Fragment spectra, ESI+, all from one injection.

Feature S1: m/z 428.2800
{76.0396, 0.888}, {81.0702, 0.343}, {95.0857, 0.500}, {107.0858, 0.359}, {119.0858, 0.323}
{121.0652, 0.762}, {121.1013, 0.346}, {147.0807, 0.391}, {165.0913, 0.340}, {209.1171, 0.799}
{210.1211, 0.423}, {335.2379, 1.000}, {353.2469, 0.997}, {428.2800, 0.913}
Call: Best ion formula, uncertain: C26H38NO4+. This ion alone may not settle the call. It comes off at 4.1 min.
Assigned peaks: 428.2800 = C26H38NO4+ (precursor) | 353.2469 = C24H33O2+ (C2H5NO2 lost) | 335.2379 = C24H31O+ (C2H7NO3 lost) | 209.1171 = C12H17O3+ | 165.0913 = C10H13O2+ | 147.0807 = C10H11O+ | 121.1013 = C9H13+ | 121.0652 = C8H9O+ | 119.0858 = C9H11+ | 107.0858 = C8H11+ | 95.0857 = C7H11+ | 81.0702 = C6H9+ | 76.0396 = C2H6NO2+

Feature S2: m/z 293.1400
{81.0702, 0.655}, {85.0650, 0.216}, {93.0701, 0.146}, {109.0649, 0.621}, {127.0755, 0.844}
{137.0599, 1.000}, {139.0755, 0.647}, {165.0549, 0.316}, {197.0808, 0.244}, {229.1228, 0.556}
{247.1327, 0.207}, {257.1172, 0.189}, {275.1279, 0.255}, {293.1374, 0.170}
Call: Composition C16H21O5+; not identified further. It comes off at 4.2 min.
Assigned peaks: 293.1374 = C16H21O5+ (precursor) | 275.1279 = C16H19O4+ (H2O lost) | 257.1172 = C16H17O3+ (2 H2O lost) | 247.1327 = C15H19O3+ (CH2O2 lost) | 229.1228 = C15H17O2+ (CH2O2 + H2O lost) | 197.0808 = C10H13O4+ (C6H8O lost) | 165.0549 = C9H9O3+ | 139.0755 = C8H11O2+ | 137.0599 = C8H9O2+ | 127.0755 = C7H11O2+ | 109.0649 = C7H9O+ | 93.0701 = C7H9+ | 85.0650 = C5H9O+ | 81.0702 = C6H9+

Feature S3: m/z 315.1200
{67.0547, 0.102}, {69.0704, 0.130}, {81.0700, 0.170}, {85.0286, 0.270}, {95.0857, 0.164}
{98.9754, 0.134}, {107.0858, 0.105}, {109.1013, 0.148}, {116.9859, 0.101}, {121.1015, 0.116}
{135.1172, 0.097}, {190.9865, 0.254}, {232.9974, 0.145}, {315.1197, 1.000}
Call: Composition C16H20NaO5+; not identified further. This ion alone may not settle the call. It comes off at 4.2 min.
Assigned peaks: 315.1197 = C16H20NaO5+ (precursor) | 135.1172 = C10H15+ | 121.1015 = C9H13+ | 109.1013 = C8H13+ | 107.0858 = C8H11+ | 95.0857 = C7H11+ | 85.0286 = C4H5O2+ | 81.0700 = C6H9+ | 69.0704 = C5H9+ | 67.0547 = C5H7+

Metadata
Sample origin: Homo sapiens
Instrument: Q Exactive
Study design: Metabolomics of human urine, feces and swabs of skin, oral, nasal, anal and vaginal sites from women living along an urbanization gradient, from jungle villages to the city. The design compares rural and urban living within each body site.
Clinical group: healthy
Material: urine
Method: C18 positive ESI, Q Exactive
Extract: methanol
Dataset: Amerindians UrbanizationGradient
